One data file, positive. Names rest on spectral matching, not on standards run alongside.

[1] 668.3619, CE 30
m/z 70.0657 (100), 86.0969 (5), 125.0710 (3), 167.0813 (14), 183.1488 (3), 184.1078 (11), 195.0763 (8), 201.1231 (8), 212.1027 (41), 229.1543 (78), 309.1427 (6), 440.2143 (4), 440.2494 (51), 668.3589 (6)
Ion C30H50N7O10+, likely [M+H]+ of C30H49N7O10; structure open.
Assigned peaks: 70.0657: C4H8N+; 86.0969: C5H12N+; 167.0813: C8H11N2O2+; 184.1078: C8H14N3O2+; 195.0763: C9H11N2O3+; 201.1231: C9H17N2O3+; 212.1027: C9H14N3O3+; 229.1543: C11H21N2O3+; 440.2143: C19H30N5O7+; 440.2494: C19H38NO10+; 668.3589: precursor

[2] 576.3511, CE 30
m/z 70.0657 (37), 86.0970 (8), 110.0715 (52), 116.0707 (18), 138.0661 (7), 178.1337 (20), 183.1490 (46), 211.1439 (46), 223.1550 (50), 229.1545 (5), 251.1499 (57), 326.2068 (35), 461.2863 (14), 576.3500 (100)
Ion C28H46N7O6+, likely [M+H]+ of C28H45N7O6; structure open.
Structure candidates for C28H45N7O6 [M+H]+, most likely first: CC(C)CC(NC(=O)C1CCCN1C(=O)C(CC(C)C)NC(=O)C(N)Cc1cnc[nH]1)C(=O)N1CCCC1C(=O)O, p=30%; CC(C)CC(N)C(=O)NC(Cc1cnc[nH]1)C(=O)N1CCCC1C(=O)NC(CC(C)C)C(=O)N1CCCC1C(=O)O (in silico), p=4%; something else, p=66%
Assigned peaks: 70.0657: C4H8N+; 86.0970: C5H12N+; 110.0715: C5H8N3+; 116.0707: C5H10NO2+; 138.0661: C6H8N3O+; 178.1337: C10H16N3+; 183.1490: C10H19N2O+; 211.1439: C11H19N2O2+; 229.1545: C11H21N2O3+; 461.2863: C23H37N6O4+ (C5H9NO2 lost); 576.3500: precursor

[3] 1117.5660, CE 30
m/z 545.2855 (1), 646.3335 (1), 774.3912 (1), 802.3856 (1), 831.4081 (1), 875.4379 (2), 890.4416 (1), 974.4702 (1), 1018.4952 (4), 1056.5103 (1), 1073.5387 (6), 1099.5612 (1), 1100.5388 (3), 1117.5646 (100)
No confident match or formula.

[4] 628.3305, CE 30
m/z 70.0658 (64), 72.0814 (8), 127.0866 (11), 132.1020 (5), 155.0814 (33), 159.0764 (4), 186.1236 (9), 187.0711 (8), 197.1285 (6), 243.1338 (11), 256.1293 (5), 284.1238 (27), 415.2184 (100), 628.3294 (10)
Ion C27H46N7O10+, likely [M+H]+ of C27H45N7O10; structure open. Likely class: Carboxylic acids and derivatives.
Assigned peaks: 70.0658: C4H8N+; 72.0814: C4H10N+; 127.0866: C6H11N2O+; 132.1020: C6H14NO2+; 155.0814: C7H11N2O2+; 159.0764: C6H11N2O3+; 186.1236: C8H16N3O2+; 187.0711: C7H11N2O4+; 197.1285: C10H17N2O2+; 243.1338: C11H19N2O4+; 256.1293: C11H18N3O4+; 284.1238: C12H18N3O5+; 415.2184: C18H31N4O7+; 628.3294: precursor

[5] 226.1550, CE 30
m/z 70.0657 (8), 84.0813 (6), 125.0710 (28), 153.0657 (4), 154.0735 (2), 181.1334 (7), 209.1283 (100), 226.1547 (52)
Ion C11H20N3O2+, likely [M+H]+ of C11H19N3O2; structure open. Likely class: Carboxylic acids and derivatives.
Structure candidates for C11H19N3O2 [M+H]+, most likely first: NCCCCC1NC(=O)C2CCCN2C1=O, p=30%; something else, p=70%
Assigned peaks: 70.0657: C4H8N+ (C7H12N2O2 lost); 84.0813: C5H10N+ (C6H10N2O2 lost); 125.0710: C6H9N2O+ (C5H11NO lost); 181.1334: C10H17N2O+ (CH3NO lost); 209.1283: C11H17N2O2+ (NH3 lost); 226.1547: precursor

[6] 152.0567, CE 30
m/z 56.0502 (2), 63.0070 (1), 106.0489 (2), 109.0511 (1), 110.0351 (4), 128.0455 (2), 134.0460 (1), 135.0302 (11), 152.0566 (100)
[M+H]+ of guanine (C5H5N5O); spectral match. Nc1nc(=O)c2[nH]cnc2[nH]1. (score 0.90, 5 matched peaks).
Assigned peaks: 109.0511: C4H5N4+ (HNCO lost); 110.0351: C4H4N3O+ (CH2N2 lost); 134.0460: C5H4N5+ (H2O lost); 135.0302: C5H3N4O+ (NH3 lost); 152.0566: precursor

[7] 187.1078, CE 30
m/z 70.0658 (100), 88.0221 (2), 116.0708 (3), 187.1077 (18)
Ion C8H15N2O3+, likely [M+H]+ of C8H14N2O3; structure open. Likely class: Carboxylic acids and derivatives.
Structure candidates for C8H14N2O3 [M+H]+, most likely first: H-pro-ala-oh, CC(NC(=O)C1CCCN1)C(=O)O, p=35%; Alanyl-proline, CC(N)C(=O)N1CCCC1C(=O)O, p=18%; something else, p=47%
Assigned peaks: 70.0658: C4H8N+ (C4H7NO3 lost); 187.1077: precursor

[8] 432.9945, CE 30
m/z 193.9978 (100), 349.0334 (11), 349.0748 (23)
Unknown.

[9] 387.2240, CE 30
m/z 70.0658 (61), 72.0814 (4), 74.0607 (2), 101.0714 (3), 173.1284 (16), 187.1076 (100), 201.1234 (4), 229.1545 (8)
Ion C17H31N4O6+, likely [M+H]+ of C17H30N4O6; structure open.
Structure candidates for C17H30N4O6 [M+H]+, most likely first: CC(NC(=O)C1CCCN1C(=O)C(NC(=O)C(N)C(C)O)C(C)C)C(=O)O (in silico), p=21%; something else, p=79%
Assigned peaks: 70.0658: C4H8N+; 173.1284: C8H17N2O2+; 187.1076: C8H15N2O3+; 201.1234: C9H17N2O3+ (C8H14N2O3 lost); 229.1545: C11H21N2O3+ (C6H10N2O3 lost)

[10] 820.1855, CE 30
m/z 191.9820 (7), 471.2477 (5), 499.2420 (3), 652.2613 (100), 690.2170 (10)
Not annotated.

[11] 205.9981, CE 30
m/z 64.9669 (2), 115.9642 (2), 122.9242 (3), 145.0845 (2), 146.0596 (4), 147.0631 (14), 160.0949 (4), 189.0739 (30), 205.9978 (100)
No annotation.

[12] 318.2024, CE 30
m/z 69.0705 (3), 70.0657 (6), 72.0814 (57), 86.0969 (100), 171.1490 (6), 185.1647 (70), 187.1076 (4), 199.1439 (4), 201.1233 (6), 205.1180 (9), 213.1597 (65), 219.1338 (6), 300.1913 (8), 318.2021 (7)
Ion C14H28N3O5+, likely [M+H]+ of C14H27N3O5; structure open. Likely class: Polypeptides.
Structure candidates for C14H27N3O5 [M+H]+, most likely first: Val-Ile-Ser, CCC(C)C(NC(=O)C(N)C(C)C)C(=O)NC(CO)C(=O)O, p=13%; Val-Leu-Ser, CC(C)CC(NC(=O)C(N)C(C)C)C(=O)NC(CO)C(=O)O, p=6%; Ile-Val-Ser, CCC(C)C(N)C(=O)NC(C(=O)NC(CO)C(=O)O)C(C)C, p=6%; Leu-Val-Ser, CC(C)CC(N)C(=O)NC(C(=O)NC(CO)C(=O)O)C(C)C, p=3%; something else, p=72%
Assigned peaks: 70.0657: C4H8N+; 72.0814: C4H10N+; 86.0969: C5H12N+; 171.1490: C9H19N2O+ (C5H9NO4 lost); 185.1647: C10H21N2O+ (C4H7NO4 lost); 187.1076: C8H15N2O3+ (C6H13NO2 lost); 199.1439: C10H19N2O2+ (C4H9NO3 lost); 201.1233: C9H17N2O3+ (C5H11NO2 lost); 205.1180: C8H17N2O4+ (C6H11NO lost); 213.1597: C11H21N2O2+ (C3H7NO3 lost); 219.1338: C9H19N2O4+ (C5H9NO lost); 300.1913: C14H26N3O4+ (H2O lost); 318.2021: precursor

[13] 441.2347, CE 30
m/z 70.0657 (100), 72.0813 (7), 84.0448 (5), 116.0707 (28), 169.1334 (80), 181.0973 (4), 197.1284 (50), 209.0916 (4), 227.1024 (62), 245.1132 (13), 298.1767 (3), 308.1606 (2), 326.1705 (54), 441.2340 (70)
Ion C20H33N4O7+, likely [M+H]+ of C20H32N4O7; structure open.
Structure candidates for C20H32N4O7 [M+H]+, most likely first: CC(C)C(NC(=O)C1CCCN1)C(=O)NC(CCC(=O)O)C(=O)N1CCCC1C(=O)O (in silico), p=22%; something else, p=78%
Assigned peaks: 70.0657: C4H8N+; 72.0813: C4H10N+; 84.0448: C4H6NO+; 116.0707: C5H10NO2+; 169.1334: C9H17N2O+; 197.1284: C10H17N2O2+; 209.0916: C10H13N2O3+; 227.1024: C10H15N2O4+; 245.1132: C10H17N2O5+ (C10H16N2O2 lost); 326.1705: C15H24N3O5+ (C5H9NO2 lost); 441.2340: precursor

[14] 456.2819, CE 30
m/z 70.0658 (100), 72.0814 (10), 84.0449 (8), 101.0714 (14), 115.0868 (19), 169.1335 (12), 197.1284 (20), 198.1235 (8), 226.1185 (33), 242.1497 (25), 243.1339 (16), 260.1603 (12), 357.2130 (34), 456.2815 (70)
Ion C21H38N5O6+, likely [M+H]+ of C21H37N5O6; structure open.
Assigned peaks: 70.0658: C4H8N+; 72.0814: C4H10N+; 84.0449: C4H6NO+; 101.0714: C4H9N2O+; 115.0868: C5H11N2O+; 169.1335: C9H17N2O+; 197.1284: C10H17N2O2+; 198.1235: C9H16N3O2+; 226.1185: C10H16N3O3+; 242.1497: C11H20N3O3+; 243.1339: C11H19N2O4+; 260.1603: C11H22N3O4+ (C10H16N2O2 lost); 357.2130: C16H29N4O5+ (C5H9NO lost); 456.2815: precursor

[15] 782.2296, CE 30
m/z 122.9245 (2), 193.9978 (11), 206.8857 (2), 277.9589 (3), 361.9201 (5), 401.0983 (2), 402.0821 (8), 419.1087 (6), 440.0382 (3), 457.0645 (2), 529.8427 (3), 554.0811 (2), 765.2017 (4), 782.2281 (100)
Unassigned.

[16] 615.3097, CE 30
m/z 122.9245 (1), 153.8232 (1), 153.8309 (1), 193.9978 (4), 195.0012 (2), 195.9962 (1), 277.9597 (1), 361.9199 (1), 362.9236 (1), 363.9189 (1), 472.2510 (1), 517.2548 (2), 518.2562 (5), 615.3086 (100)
No annotation.

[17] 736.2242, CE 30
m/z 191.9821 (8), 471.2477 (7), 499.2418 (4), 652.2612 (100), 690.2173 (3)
No annotation.

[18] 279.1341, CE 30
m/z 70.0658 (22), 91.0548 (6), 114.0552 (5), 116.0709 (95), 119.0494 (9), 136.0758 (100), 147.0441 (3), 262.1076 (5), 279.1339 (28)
Level 2: tyrosyl-proline | C14H18N2O4 | [M+H]+ | NC(Cc1ccc(O)cc1)C(=O)N1CCCC1C(=O)O. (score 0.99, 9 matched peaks).
Assigned peaks: 70.0658: C4H8N+ pyrrolinium (proline/pyrrolidine immonium); 91.0548: C7H7+ benzyl/tropylium; 114.0552: C5H8NO2+ (C9H11NO2 lost); 116.0709: C5H10NO2+ (C9H9NO2 lost); 119.0494: C8H7O+ (C6H12N2O3 lost); 136.0758: C8H10NO+ tyrosine immonium; 147.0441: C9H7O2+ (C5H12N2O2 lost); 262.1076: C14H16NO4+ (NH3 lost); 279.1339: precursor

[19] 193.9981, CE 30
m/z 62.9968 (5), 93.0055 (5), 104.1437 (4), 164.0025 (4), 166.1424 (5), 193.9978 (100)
No confident match or formula.

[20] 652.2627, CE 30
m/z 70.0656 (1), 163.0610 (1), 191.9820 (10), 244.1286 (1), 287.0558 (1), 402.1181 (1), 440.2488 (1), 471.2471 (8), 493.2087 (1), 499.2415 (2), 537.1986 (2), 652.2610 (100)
Not annotated.
